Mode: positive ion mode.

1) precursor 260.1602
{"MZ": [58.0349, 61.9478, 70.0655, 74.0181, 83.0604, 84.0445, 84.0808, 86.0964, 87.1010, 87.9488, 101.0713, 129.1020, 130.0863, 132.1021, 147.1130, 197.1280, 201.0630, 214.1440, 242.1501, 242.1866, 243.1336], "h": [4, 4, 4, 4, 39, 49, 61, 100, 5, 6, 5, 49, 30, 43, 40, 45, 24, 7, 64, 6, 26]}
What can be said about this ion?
Likely formula C11H21N3O4 ([M+H]+, ion C11H22N3O4+). Likely class: Carboxylic acids and derivatives. Estimated probability 0.98. Retention 0.6 min.
Peaks:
- 70.0655: C4H8N+
- 83.0604: C4H7N2+
- 84.0445: C4H6NO+
- 84.0808: C5H10N+
- 86.0964: C5H12N+
- 101.0713: C4H9N2O+
- 129.1020: C6H13N2O+
- 130.0863: C6H12NO2+
- 132.1021: C6H14NO2+
- 147.1130: C6H15N2O2+
- 197.1280: C10H17N2O2+ loss of CH5NO2
- 242.1501: C11H20N3O3+ loss of H2O
- 243.1336: C11H19N2O4+ loss of NH3

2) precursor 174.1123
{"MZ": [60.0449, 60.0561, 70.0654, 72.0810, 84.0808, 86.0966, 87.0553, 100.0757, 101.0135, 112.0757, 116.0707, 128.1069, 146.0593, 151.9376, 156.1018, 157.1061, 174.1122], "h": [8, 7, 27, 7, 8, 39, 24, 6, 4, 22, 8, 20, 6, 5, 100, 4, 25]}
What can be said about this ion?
Likely formula C8H15NO3 ([M+H]+, ion C8H16NO3+). Estimated probability 0.96. Retention 0.6 min.
Peaks:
- 60.0449: C2H6NO+
- 70.0654: C4H8N+
- 72.0810: C4H10N+
- 84.0808: C5H10N+ loss of C3H6O3
- 86.0966: C5H12N+ loss of C3H4O3
- 100.0757: C5H10NO+ loss of C3H6O2
- 112.0757: C6H10NO+ loss of C2H6O2
- 116.0707: C5H10NO2+ loss of C3H6O
- 128.1069: C7H14NO+ loss of CH2O2
- 156.1018: C8H14NO2+ loss of H2O
- 174.1122: C8H16NO3+ precursor

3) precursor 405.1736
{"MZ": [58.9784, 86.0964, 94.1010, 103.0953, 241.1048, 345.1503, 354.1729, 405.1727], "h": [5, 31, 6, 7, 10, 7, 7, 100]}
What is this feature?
No annotation. Retention 0.6 min.

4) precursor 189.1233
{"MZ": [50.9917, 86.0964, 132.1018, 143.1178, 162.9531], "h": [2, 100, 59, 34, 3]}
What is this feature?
Likely formula C8H16N2O3 ([M+H]+, ion C8H17N2O3+). Likely class: Carboxylic acids and derivatives. Estimated probability 0.98. Retention 0.6 min.
Peaks:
- 86.0964: C5H12N+
- 132.1018: C6H14NO2+ loss of C2H3NO
- 143.1178: C7H15N2O+ loss of CH2O2
Possible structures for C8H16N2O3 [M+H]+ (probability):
- Gly-Ile, CCC(C)C(NC(=O)CN)C(=O)O, p=16%
- Gly-Leu, CC(C)CC(NC(=O)CN)C(=O)O, p=12%
- something else, p=72%

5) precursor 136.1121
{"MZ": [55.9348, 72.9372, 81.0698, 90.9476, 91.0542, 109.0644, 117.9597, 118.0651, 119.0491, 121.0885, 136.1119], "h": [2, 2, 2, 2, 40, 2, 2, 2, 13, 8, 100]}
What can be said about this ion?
Composition C9H14N+; not identified further. Estimated probability 1.00. Retention 0.6 min.
Peaks:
- 81.0698: C6H9+ loss of C3H5N
- 91.0542: C7H7+ loss of C2H7N
- 121.0885: C8H11N+•
- 136.1119: C9H14N+ precursor

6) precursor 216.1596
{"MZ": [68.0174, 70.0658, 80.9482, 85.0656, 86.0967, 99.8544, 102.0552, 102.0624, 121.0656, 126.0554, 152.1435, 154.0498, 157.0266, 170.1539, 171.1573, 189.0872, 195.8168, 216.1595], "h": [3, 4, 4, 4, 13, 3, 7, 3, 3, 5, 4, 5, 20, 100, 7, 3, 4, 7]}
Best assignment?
Likely formula C11H21NO3 ([M+H]+, ion C11H22NO3+). Likely class: Carboxylic acids and derivatives. Estimated probability 0.93. Retention 0.8 min.
Peaks:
- 86.0967: C5H12N+
- 102.0552: C4H8NO2+
- 170.1539: C10H20NO+ loss of CH2O2
- 216.1595: C11H22NO3+ precursor
Possible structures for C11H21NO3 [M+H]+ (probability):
- CCC(C)C(NC(C)CC(C)=O)C(=O)O, p=23%
- CC(=O)CC(C)NC(CC(C)C)C(=O)O, p=11%
- something else, p=66%

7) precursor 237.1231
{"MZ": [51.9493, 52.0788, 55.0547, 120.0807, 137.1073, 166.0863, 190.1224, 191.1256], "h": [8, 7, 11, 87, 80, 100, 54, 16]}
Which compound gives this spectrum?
Likely formula C12H16N2O3 ([M+H]+, ion C12H17N2O3+). Estimated probability 0.94. Retention 0.9 min.
Peaks:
- 55.0547: C4H7+
- 120.0807: C8H10N+
- 137.1073: C8H13N2+
- 166.0863: C9H12NO2+ loss of C3H5NO

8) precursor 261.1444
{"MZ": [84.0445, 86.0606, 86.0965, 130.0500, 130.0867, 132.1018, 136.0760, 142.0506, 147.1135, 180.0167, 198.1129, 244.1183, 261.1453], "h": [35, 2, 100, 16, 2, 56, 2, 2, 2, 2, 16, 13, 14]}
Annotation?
Neutral formula C11H20N2O5 ([M+H]+); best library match gamma-Glutamylleucine, SMILES CC(C)CC(N=C(O)CCC(N)C(=O)O)C(=O)O. A positional isomer or stereoisomer could give the same spectrum. Class: Organic acids and derivatives > Carboxylic acids and derivatives. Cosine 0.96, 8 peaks. Retention 1.0 min.
Peaks:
- 84.0445: C4H6NO+
- 86.0606: C4H8NO+
- 86.0965: C5H12N+
- 130.0500: C5H8NO3+
- 132.1018: C6H14NO2+
- 142.0506: C6H8NO3+
- 198.1129: C10H16NO3+ loss of CH5NO2
- 244.1183: C11H18NO5+ loss of NH3
- 261.1453: C11H21N2O5+ precursor

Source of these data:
Sample origin: Rattus
Mass spectrometer: Q Exactive
Preparation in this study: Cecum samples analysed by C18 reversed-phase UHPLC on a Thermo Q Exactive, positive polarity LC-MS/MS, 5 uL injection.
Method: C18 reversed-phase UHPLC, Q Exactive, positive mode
Material: cecum
Data set: SEED - Rat Cecum
Keywords: SEED, CMI, rat, cecum
Repository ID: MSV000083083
